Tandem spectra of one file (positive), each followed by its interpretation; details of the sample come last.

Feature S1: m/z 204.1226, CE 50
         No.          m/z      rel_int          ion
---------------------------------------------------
           1       60.081           13 C3H10N+ protonated trimethylamine
           2       85.028          100 C4H5O2+ acylcarnitine marker
           3      144.102            3 C7H14NO2+ (loss of C2H4O2)
           4      145.049            7 C6H9O4+ (loss of C3H9N)
           5      204.123           18 C9H18NO4+ (precursor)
Call: C9H17NO4, seen as [M+H]+. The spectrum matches Acetylcarnitine, CC(=O)OC(CC(=O)[O-])C[N+](C)(C)C (MSI level 2). Shorthand CAR 2:0. RT 322 s.

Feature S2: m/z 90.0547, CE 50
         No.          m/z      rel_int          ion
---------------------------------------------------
           1       44.049          100 C2H6N+ (loss of CH2O2)
           2       72.081           61
           3       83.884           13
Call: Ion formula C3H8NO2+; adduct and structure open. RT 321 s.
Possible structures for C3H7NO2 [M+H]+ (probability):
  Alanine, CC(N)C(=O)O: 0.05
  Sarcosine, CNCC(=O)O: 0.04
  beta-Alanine, NCCC(=O)O: 0.04
  something else: 0.87

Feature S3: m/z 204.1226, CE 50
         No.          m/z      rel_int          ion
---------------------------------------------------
           1       60.081           12    C3H10N+
           2       85.028          100    C4H5O2+
           3      144.102            3
           4      145.049            7 C6H9O4+ (loss of C3H9N)
           5      204.123           18 C9H18NO4+ (precursor)
Call: Ion formula C9H18NO4+; adduct and structure open. Class: Carboxylic acids and derivatives. RT 318 s.

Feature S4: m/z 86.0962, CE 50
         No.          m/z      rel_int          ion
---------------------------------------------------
           1       41.039           17 C3H5+ (loss of C2H7N)
           2       42.034            6 C2H4N+ (loss of C3H8)
           3       43.054           17 C3H7+ (loss of C2H5N)
           4       44.049           74 C2H6N+ (loss of C3H6)
           5       57.057            5
           6       69.070           29 C5H9+ (loss of NH3)
           7       86.096          100 C5H12N+ (precursor)
Call: Ion formula C5H12N+; adduct and structure open. Possibly formed in the source. RT 318 s.

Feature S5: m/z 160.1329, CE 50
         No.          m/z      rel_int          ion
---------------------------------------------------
           1       55.054           63      C4H7+
           2       59.049           23     C3H7O+
           3       60.081           64    C3H10N+
           4       64.046           18
           5       70.077           18
           6       98.097           23 C6H12N+ (loss of C2H6O2)
           7      101.060           61 C5H9O2+ (loss of C3H9N)
           8      116.956           19
           9      160.133          100 C8H18NO2+ (precursor)
Call: Ion formula C8H18NO2+; adduct and structure open. RT 320 s.

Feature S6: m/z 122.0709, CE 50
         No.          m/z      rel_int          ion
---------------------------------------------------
           1       42.034           49 C2H4N+ (loss of C4H4N2)
           2       81.045           69 C4H5N2+ (loss of C2H3N)
           3      122.071          100 C6H8N3+ (precursor)
Call: Ion formula C6H8N3+; adduct and structure open. RT 318 s.

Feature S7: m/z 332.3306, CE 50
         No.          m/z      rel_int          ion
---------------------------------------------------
           1       58.065           40     C3H8N+
           2       91.054          100      C7H7+
           3      240.268           22 C16H34N+ (loss of C7H8)
           4      332.331           59 C23H42N+ (precursor)
Call: Benzyl-dimethyl-tetradecylammonium, CCCCCCCCCCCCCC[N+](C)(C)Cc1ccccc1 or a close isomer (C23H42N, [M]+). Class: Benzene and substituted derivatives. RT 320 s.
Possible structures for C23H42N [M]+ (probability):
  Benzyl-dimethyl-tetradecylammonium, CCCCCCCCCCCCCC[N+](C)(C)Cc1ccccc1: 0.97
  something else: 0.03

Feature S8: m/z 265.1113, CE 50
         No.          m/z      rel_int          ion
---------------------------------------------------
           1       81.045           14    C4H5N2+
           2      122.071          100    C6H8N3+
           3      144.048           26  C6H10NOS+
Call: Ion formula C12H17N4OS+; adduct and structure open. RT 319 s.

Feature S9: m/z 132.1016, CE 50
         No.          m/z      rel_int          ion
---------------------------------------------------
           1       44.049            9 C2H6N+ (loss of C4H8O2)
           2       69.070            5 C5H9+ (loss of CH5NO2)
           3       86.096          100 C5H12N+ (loss of CH2O2)
           4      132.102            5 C6H14NO2+ (precursor)
Call: Tentative: Leucine (C6H13NO2, [M+H]+), CC(C)CC(N)C(=O)O, or a close isomer. The isomer Norleucine (CCCCC(N)C(=O)O) fits about as well. Compound class: Carboxylic acids and derivatives. RT 318 s.

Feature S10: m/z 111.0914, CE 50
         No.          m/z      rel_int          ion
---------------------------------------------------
           1       70.065           23 C4H8N+ (loss of C2H3N)
           2       75.920            2
           3      102.115            2
           4      111.092          100 C6H11N2+ (precursor)
Call: Ion formula C6H11N2+; adduct and structure open. RT 319 s.

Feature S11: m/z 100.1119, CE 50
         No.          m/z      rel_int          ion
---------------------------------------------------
           1       55.054           28 C4H7+ (loss of C2H7N)
           2       83.086           39 C6H11+ (loss of NH3)
           3       94.083           14
           4      100.112          100 C6H14N+ (precursor)
Call: Ion formula C6H14N+; adduct and structure open. RT 319 s.

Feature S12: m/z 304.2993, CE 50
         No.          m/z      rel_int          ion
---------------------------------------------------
           1       58.065           36     C3H8N+
           2       91.054          100      C7H7+
           3      212.237           22 C14H30N+ (loss of C7H8)
           4      304.300           50 C21H38N+ (precursor)
Call: Benzododecinium, CCCCCCCCCCCC[N+](C)(C)Cc1ccccc1 or a close isomer (C21H38N, [M]+). Class: Benzene and substituted derivatives. RT 321 s.
Possible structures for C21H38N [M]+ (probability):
  Benzododecinium, CCCCCCCCCCCC[N+](C)(C)Cc1ccccc1: 0.97
  something else: 0.03

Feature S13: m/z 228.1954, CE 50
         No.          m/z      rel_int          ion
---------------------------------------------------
           1       55.054           53      C4H7+
           2       67.054           99      C5H7+
           3       75.971           38
           4       83.086           43     C6H11+
           5       95.085          100     C7H11+
           6      109.101           50     C8H13+
Call: Ion formula C13H26NO2+; adduct and structure open. RT 321 s.

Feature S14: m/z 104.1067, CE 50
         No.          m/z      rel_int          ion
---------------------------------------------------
           1       58.065           11 C3H8N+ (loss of C2H6O)
           2       60.081           16 C3H10N+ (loss of C2H4O)
           3       76.964            5
           4       93.943            5
           5      104.107          100 C5H14NO+ (precursor)
Call: Ion formula C5H14NO+; adduct and structure open. Class: Organonitrogen compounds. RT 316 s.

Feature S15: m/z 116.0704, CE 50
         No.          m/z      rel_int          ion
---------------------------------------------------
           1       44.050            9 C2H6N+ (loss of C3H4O2)
           2       70.065          100 C4H8N+ (loss of CH2O2)
           3       71.016            9
           4       98.072           10
           5      116.071           34 C5H10NO2+ (precursor)
Call: Likely formula C5H9NO2 ([M+H]+, ion C5H10NO2+). Class: Carboxylic acids and derivatives. RT 322 s.
Possible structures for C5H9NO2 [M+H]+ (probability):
  Proline, O=C(O)C1CCCN1: 0.37
  something else: 0.63

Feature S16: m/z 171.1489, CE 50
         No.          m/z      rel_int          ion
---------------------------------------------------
           1       46.065           97     C2H8N+
           2       48.039           21
           3       55.054           43      C4H7+
           4       71.970           20
           5       72.044          100 C3H6NO+ (loss of C6H13N)
           6       85.927           22
           7       89.071           51 C3H9N2O+ (loss of C6H10)
           8      171.150           47 C9H19N2O+ (precursor)
Call: 3-Cyclohexyl-1,1-dimethylurea, CN(C)C(=O)NC1CCCCC1 or a close isomer (C9H18N2O, [M+H]+). Class: Organic carbonic acids and derivatives. RT 320 s.
Possible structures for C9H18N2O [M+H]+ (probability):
  3-Cyclohexyl-1,1-dimethylurea, CN(C)C(=O)NC1CCCCC1: 0.45
  something else: 0.55

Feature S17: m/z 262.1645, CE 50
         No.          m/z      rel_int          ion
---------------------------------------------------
           1       59.049           13     C3H7O+
           2       60.081            9    C3H10N+
           3       85.028          100    C4H5O2+
           4      144.102            3
           5      145.049           11    C6H9O4+
           6      185.080            2
           7      262.165           28 C12H24NO5+ (precursor)
Call: Lipid: CAR 5:0;O (C12H23NO5, [M+H]+). RT 320 s.

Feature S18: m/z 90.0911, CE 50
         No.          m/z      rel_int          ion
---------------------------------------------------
           1       44.049          100 C2H6N+ (loss of C2H6O)
           2       72.081           79 C4H10N+ (loss of H2O)
           3       90.091           68 C4H12NO+ (precursor)
Call: Likely formula C4H11NO ([M+H]+, ion C4H12NO+). Class: Organonitrogen compounds. RT 318 s.
Possible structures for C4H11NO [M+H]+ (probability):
  2-(ethylamino)ethanol, CCNCCO: 0.27
  Dimethylethanolamine, CN(C)CCO: 0.27
  something else: 0.46

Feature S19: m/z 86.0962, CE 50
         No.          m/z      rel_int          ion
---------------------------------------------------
           1       41.038           19 C3H5+ (loss of C2H7N)
           2       42.034            3
           3       43.054            4 C3H7+ (loss of C2H5N)
           4       44.049           71 C2H6N+ (loss of C3H6)
           5       56.050            1
           6       57.057            8
           7       58.065            4 C3H8N+ (loss of C2H4)
           8       69.070           55 C5H9+ (loss of NH3)
           9       86.096          100 C5H12N+ (precursor)
Call: Ion formula C5H12N+; adduct and structure open. Possibly formed in the source. RT 322 s.

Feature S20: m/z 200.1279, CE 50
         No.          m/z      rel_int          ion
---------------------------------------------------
           1       51.921            4
           2       67.054            9      C5H7+
           3       70.065            7     C4H8N+
           4       88.076           13   C4H10NO+
           5       95.049           11     C6H7O+
           6      113.060            4 C6H9O2+ (loss of C4H9NO)
           7      136.113            4 C9H14N+ (loss of CH2O2 + H2O)
           8      182.118           14 C10H16NO2+ (loss of H2O)
           9      200.128          100 C10H18NO3+ (precursor)
Call: Likely formula C10H17NO3 ([M+H]+, ion C10H18NO3+). RT 319 s.

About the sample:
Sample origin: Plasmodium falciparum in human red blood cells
Instrument: Thermo Orbitrap Exploris 240
Time: 8 h
Treatment: vehicle (DMSO)
Material: red blood cells
Health: infected
Strain: PfD7-GFP
Sample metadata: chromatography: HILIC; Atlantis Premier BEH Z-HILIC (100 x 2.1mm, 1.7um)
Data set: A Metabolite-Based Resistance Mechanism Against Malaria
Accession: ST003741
